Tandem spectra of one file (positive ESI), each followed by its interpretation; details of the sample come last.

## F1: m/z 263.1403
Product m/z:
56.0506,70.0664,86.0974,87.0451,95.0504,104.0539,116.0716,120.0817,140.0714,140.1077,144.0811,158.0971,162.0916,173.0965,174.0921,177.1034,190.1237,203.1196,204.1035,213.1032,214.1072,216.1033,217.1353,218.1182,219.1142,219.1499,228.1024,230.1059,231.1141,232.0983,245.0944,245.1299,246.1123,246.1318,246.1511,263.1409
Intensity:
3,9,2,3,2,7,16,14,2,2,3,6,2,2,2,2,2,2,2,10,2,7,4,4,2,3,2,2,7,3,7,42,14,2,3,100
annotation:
C3H6N+,C4H8N+,C5H12N+,C4H7O2+,C6H7O+,-,C5H10NO2+,C8H10N+,C7H10NO2+,C8H14NO+,C10H10N+,C11H12N+,C10H12NO+,C12H13O+,C11H12NO+,C10H13N2O+,C12H16NO+,C12H15N2O+,C12H14NO2+,C13H13N2O+,-,C13H14NO2+,C13H17N2O+,C13H16NO2+,C12H15N2O2+,C13H19N2O+,C14H14NO2+,-,C13H15N2O2+,C13H14NO3+,-,C14H17N2O2+,-,-,-,precursor
Annotation: The ion is C14H19N2O3+. Retention 207 s.

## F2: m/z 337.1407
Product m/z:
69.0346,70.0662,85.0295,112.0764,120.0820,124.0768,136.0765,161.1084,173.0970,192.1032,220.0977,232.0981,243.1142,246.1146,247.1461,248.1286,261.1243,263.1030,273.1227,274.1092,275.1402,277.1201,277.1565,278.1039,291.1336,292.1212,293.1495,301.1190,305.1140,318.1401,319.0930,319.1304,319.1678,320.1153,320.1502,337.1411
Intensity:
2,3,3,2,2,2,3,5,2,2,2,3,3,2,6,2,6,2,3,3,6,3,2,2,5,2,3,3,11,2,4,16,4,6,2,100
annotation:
C4H5O+,C4H8N+,C4H5O2+,C6H10NO+,C8H10N+,C7H10NO+,C8H10NO+,C10H13N2+,C12H13O+,C11H14NO2+,C12H14NO3+,C13H14NO3+,C14H15N2O2+,C14H16NO3+,C14H19N2O2+,C14H18NO3+,C14H17N2O3+,C13H15N2O4+,C12H19NO6+•,C15H16NO4+,C15H19N2O3+,C14H17N2O4+,-,C14H16NO5+,-,C15H18NO5+,C15H21N2O4+,C16H17N2O4+,C15H17N2O5+,-,-,C16H19N2O5+,-,C16H18NO6+,-,precursor
Annotation: The ion is C16H21N2O6+. Retention 207 s.

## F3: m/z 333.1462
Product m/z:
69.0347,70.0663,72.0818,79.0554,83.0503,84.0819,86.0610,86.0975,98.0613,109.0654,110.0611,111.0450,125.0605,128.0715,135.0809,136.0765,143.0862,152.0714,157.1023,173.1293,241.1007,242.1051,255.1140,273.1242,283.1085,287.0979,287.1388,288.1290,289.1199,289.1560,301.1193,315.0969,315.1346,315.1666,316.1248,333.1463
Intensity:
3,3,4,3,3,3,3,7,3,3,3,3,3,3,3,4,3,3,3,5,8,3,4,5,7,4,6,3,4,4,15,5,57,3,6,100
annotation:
C4H5O+,C4H8N+,C4H10N+,C6H7+,C5H7O+,C5H10N+,C4H8NO+,C5H12N+,C5H8NO+,C7H9O+,C6H8NO+,C6H7O2+,C7H9O2+,C6H10NO2+,-,C8H10NO+,C11H11+,C8H10NO2+,C12H13+,-,-,-,C15H15N2O2+,C15H17N2O3+,C16H15N2O3+,-,-,-,C15H17N2O4+,C16H21N2O3+,C16H17N2O4+,-,C17H19N2O4+,-,-,precursor
Annotation: The ion is C17H21N2O5+. Retention 206 s.

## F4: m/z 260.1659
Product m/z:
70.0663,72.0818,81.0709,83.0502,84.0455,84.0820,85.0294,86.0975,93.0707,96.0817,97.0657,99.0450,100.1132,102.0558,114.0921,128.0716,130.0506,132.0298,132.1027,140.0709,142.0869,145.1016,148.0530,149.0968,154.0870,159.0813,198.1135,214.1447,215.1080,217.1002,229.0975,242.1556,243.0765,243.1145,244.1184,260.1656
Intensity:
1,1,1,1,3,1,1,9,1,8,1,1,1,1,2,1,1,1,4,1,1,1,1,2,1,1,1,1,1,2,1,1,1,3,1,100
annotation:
C4H8N+,C4H10N+,C6H9+,C5H7O+,C4H6NO+,C5H10N+,C4H5O2+,C5H12N+,C7H9+,C6H10N+,C6H9O+,C5H7O2+,C6H14N+,C4H8NO2+,C6H12NO+,C6H10NO2+,-,-,C6H14NO2+,C7H10NO2+,C7H12NO2+,C11H13+,-,C10H13O+,C8H12NO2+,C11H11O+,-,-,C14H15O2+,-,-,C16H20NO+,-,-,-,precursor
Annotation: The ion is C16H22NO2+. Retention 203 s.

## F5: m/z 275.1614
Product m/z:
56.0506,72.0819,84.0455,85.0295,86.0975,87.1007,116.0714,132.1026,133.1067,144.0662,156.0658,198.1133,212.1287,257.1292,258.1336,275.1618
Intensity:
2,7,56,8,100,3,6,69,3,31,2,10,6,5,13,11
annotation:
C3H6N+,-,C4H6NO+,-,C5H12N+,-,C5H10NO2+,C6H14NO2+,-,C6H10NO3+,C7H10NO3+,C10H16NO3+,C11H18NO3+,-,C12H20NO5+,precursor
Annotation: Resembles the [M+H]+ spectrum of gamma-Glutamylleucine (CC(C)CC(NC(=O)CCC(N)C(=O)O)C(=O)O, m/z 261.1445); the precursor differs by +CH2. (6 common, 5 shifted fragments) That gives C12H22N2O5 ([M+H]+). Likely change: one more CH2 (methylated form or homolog). Retention 204 s.

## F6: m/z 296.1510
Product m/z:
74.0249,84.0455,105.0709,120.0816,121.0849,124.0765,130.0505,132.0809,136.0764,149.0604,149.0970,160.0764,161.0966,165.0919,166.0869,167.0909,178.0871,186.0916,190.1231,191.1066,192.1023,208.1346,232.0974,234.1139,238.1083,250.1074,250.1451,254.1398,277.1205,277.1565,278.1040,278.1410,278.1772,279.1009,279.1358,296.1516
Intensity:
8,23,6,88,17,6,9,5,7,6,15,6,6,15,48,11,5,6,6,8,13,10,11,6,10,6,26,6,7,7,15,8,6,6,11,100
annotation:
C2H4NO2+,C4H6NO+,C8H9+,C8H10N+,-,C7H10NO+,C5H8NO3+,C9H10N+,C8H10NO+,C9H9O2+,C10H13O+,C10H10NO+,C11H13O+,C10H13O2+,C9H12NO2+,-,C10H12NO2+,C12H12NO+,C12H16NO+,-,C11H14NO2+,C12H18NO2+,C13H14NO3+,C13H16NO3+,C12H16NO4+,C13H16NO4+,C14H20NO3+,C13H20NO4+,-,-,-,C15H20NO4+,-,-,-,precursor
Annotation: Ion C15H22NO5+, likely [M+H]+ of C15H21NO5; structure open. Retention 215 s.

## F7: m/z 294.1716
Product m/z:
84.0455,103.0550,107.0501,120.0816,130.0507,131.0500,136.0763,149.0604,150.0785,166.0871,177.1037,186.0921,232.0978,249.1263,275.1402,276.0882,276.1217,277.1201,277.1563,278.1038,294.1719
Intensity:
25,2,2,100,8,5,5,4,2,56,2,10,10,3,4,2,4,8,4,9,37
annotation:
C4H6NO+,-,-,C8H10N+,C5H8NO3+,C9H7O+,C8H10NO+,C9H9O2+,-,C9H12NO2+,-,-,C13H14NO3+,-,-,-,-,-,-,-,precursor
Annotation: The ion is C16H24NO4+. Likely class: Carboxylic acids and derivatives. Retention 212 s.

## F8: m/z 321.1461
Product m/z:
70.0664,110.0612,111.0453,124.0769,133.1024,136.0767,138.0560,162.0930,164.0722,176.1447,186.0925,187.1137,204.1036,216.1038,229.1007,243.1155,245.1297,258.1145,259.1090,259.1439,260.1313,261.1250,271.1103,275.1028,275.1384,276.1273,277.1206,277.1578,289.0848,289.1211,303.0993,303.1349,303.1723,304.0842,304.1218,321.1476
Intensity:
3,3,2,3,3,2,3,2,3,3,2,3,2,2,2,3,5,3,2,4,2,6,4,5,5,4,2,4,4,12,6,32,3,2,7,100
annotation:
C4H8N+,C6H8NO+,C6H7O2+,C7H10NO+,-,C8H10NO+,C7H8NO2+,C10H12NO+,C9H10NO2+,C12H18N+,C12H12NO+,C13H15O+,C12H14NO2+,C13H14NO2+,-,C14H15N2O2+,C14H17N2O2+,C15H16NO3+,C14H15N2O3+,-,-,C14H17N2O3+,C15H15N2O3+,C14H15N2O4+,-,-,C14H17N2O4+,C15H21N2O3+,-,C15H17N2O4+,-,C16H19N2O4+,-,-,-,precursor
Annotation: The ion is C16H21N2O5+. Retention 216 s.

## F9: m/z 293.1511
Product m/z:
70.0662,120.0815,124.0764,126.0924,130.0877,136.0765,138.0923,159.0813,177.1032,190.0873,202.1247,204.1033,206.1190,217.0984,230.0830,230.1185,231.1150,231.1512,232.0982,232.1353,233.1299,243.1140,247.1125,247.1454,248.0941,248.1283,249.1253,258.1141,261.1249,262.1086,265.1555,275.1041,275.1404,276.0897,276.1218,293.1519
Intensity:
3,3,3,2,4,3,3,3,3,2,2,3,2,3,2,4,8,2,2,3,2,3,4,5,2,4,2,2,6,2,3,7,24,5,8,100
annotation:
C4H8N+,C8H10N+,C7H10NO+,C7H12NO+,C6H12NO2+,C8H10NO+,C8H12NO+,C11H11O+,C10H13N2O+,C11H12NO2+,C13H16NO+,C12H14NO2+,C12H16NO2+,C12H13N2O2+,C13H12NO3+,C14H16NO2+,C13H15N2O2+,C14H19N2O+,C13H14NO3+,C14H18NO2+,C13H17N2O2+,C14H15N2O2+,-,C14H19N2O2+,C13H14NO4+,C14H18NO3+,C13H17N2O3+,C15H16NO3+,C14H17N2O3+,C14H16NO4+,C14H21N2O3+,-,C15H19N2O3+,-,-,precursor
Annotation: The ion is C15H21N2O4+. Retention 213 s.

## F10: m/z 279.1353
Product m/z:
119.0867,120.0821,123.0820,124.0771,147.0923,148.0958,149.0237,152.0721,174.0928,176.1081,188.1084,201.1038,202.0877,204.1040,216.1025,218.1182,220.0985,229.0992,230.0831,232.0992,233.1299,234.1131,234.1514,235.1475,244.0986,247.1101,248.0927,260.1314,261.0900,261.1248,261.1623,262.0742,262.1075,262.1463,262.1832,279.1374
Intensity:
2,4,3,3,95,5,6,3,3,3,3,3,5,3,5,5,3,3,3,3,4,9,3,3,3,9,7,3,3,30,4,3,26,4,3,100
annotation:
-,C8H10N+,-,-,C9H11N2+,-,C8H5O3+,-,-,-,-,-,C12H12NO2+,-,C13H14NO2+,C13H16NO2+,-,-,-,-,-,C13H16NO3+,-,-,-,C13H15N2O3+,C13H14NO4+,-,-,C14H17N2O3+,-,-,C14H16NO4+,-,-,precursor
Annotation: The ion is C14H19N2O4+. Retention 210 s.

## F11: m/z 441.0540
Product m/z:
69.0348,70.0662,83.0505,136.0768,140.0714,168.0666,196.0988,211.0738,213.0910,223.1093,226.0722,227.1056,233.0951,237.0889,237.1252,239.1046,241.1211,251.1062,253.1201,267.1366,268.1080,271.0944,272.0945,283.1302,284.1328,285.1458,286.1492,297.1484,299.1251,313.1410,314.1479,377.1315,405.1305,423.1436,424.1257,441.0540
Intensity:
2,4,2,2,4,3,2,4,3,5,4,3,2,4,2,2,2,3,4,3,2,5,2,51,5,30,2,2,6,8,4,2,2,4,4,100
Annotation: Unassigned. Retention 200 s.

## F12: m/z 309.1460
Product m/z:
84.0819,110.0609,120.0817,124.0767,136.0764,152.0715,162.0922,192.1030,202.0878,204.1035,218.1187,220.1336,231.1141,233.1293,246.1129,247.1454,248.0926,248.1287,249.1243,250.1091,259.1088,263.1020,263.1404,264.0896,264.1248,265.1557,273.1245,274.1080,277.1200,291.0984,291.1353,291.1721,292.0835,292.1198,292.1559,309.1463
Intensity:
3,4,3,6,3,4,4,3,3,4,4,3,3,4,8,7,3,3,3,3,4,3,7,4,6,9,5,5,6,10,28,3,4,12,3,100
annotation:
C5H10N+,C6H8NO+,C8H10N+,C7H10NO+,C8H10NO+,C8H10NO2+,C10H12NO+,C11H14NO2+,C12H12NO2+,C12H14NO2+,C13H16NO2+,C13H18NO2+,C13H15N2O2+,C13H17N2O2+,C14H16NO3+,C14H19N2O2+,C13H14NO4+,C14H18NO3+,C13H17N2O3+,C13H16NO4+,C14H15N2O3+,-,C14H19N2O3+,C13H14NO5+,C14H18NO4+,C14H21N2O3+,C15H17N2O3+,C15H16NO4+,C14H17N2O4+,-,C15H19N2O4+,-,-,C15H18NO5+,-,precursor
Annotation: The ion is C15H21N2O5+. Retention 208 s.

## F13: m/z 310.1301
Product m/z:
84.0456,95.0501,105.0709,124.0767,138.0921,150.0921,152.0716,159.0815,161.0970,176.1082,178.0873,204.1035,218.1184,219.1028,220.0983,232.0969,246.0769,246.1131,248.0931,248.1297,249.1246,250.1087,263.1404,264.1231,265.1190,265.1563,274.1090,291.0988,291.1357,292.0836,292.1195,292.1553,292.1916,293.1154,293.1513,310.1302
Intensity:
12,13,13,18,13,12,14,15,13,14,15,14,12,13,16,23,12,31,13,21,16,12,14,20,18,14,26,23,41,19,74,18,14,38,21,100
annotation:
C4H6NO+,C6H7O+,C8H9+,C7H10NO+,C8H12NO+,C9H12NO+,C8H10NO2+,C11H11O+,C11H13O+,C11H14NO+,C10H12NO2+,C12H14NO2+,C13H16NO2+,C13H15O3+,C12H14NO3+,C13H14NO3+,C13H12NO4+,C14H16NO3+,C13H14NO4+,C14H18NO3+,-,C13H16NO4+,-,C14H18NO4+,-,-,C15H16NO4+,-,-,-,C15H18NO5+,-,-,-,-,precursor
Annotation: The ion is C15H20NO6+. Retention 216 s.

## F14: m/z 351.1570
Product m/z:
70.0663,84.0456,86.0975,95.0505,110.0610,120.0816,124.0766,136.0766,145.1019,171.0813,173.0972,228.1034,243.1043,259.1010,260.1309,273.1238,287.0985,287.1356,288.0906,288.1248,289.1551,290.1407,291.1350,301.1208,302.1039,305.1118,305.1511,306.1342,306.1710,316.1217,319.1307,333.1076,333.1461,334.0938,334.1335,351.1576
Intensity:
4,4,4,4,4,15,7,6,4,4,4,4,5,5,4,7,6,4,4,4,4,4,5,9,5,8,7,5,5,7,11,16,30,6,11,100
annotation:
C4H8N+,C4H6NO+,C5H12N+,C6H7O+,C6H8NO+,C8H10N+,C7H10NO+,C8H10NO+,C11H13+,C12H11O+,C12H13O+,C14H14NO2+,C15H15O3+,-,C15H18NO3+,C15H17N2O3+,-,-,-,C16H18NO4+,C16H21N2O3+,C16H20NO4+,C15H19N2O4+,C16H17N2O4+,C16H16NO5+,-,C16H21N2O4+,C16H20NO5+,-,C17H18NO5+,C16H19N2O5+,-,C17H21N2O5+,-,-,precursor
Annotation: The ion is C17H23N2O6+. Retention 213 s.

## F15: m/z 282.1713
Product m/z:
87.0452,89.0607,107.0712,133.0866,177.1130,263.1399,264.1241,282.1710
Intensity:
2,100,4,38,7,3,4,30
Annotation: The ion is C15H24NO4+. Retention 199 s.

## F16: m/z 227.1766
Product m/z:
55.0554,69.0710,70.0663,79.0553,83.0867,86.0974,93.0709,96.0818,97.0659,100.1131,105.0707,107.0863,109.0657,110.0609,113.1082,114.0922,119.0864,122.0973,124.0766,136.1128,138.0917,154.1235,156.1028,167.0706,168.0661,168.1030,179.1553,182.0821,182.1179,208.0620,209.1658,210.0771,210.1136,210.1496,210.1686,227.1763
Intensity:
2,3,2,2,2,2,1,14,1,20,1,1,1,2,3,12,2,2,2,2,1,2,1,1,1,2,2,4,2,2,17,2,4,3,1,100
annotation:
C4H7+,C5H9+,C4H8N+,C6H7+,C6H11+,C5H12N+,C7H9+,C6H10N+,C6H9O+,C6H14N+,C8H9+,C8H11+,C7H9O+,C6H8NO+,C6H13N2+,C6H12NO+,C9H11+,C8H12N+,C7H10NO+,C9H14N+,C8H12NO+,C9H16NO+,C8H14NO2+,-,-,C9H14NO2+,C11H19N2+,-,C10H16NO2+,-,C12H21N2O+,-,-,C12H20NO2+,-,precursor
Annotation: The ion is C12H23N2O2+. Retention 209 s.

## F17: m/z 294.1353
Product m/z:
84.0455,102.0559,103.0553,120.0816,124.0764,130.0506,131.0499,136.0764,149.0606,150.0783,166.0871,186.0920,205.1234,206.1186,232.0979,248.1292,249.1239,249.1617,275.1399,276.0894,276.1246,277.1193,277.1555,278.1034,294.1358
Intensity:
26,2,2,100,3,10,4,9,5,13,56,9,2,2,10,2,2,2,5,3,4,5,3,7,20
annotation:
C4H6NO+,-,-,C8H10N+,-,C5H8NO3+,C9H7O+,C8H10NO+,C9H9O2+,-,C9H12NO2+,C12H12NO+,-,-,C13H14NO3+,-,-,-,-,-,-,-,-,C14H16NO5+,precursor
Annotation: Ion C15H20NO5+, likely [M+H]+ of C15H19NO5; structure open. Retention 206 s.
Possible structures for C15H19NO5 [M+H]+ (probability): 6-[(1-carboxy-2-phenylethyl)amino]-6-oxohexanoic acid, O=C(O)CCCCC(=O)NC(Cc1ccccc1)C(=O)O (in silico), p=11%; none of these, p=89%

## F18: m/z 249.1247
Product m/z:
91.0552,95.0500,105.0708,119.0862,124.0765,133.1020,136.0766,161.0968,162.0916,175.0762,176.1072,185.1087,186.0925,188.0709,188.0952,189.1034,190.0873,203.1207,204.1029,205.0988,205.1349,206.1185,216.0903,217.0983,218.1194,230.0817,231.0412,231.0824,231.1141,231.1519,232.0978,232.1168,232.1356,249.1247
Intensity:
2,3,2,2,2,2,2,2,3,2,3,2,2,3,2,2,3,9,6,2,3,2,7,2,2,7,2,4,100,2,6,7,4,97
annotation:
-,-,-,-,-,-,-,-,-,-,-,-,-,-,-,-,-,-,C12H14NO2+,-,-,-,-,-,-,-,-,-,C13H15N2O2+,-,C13H14NO3+,-,-,precursor
Annotation: The ion is C13H17N2O3+. Retention 212 s.

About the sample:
Listed for the study as a whole: Synechococcus, environmental samples
Instrument: Q Exactive
Method: Pos mode, MS2
Study: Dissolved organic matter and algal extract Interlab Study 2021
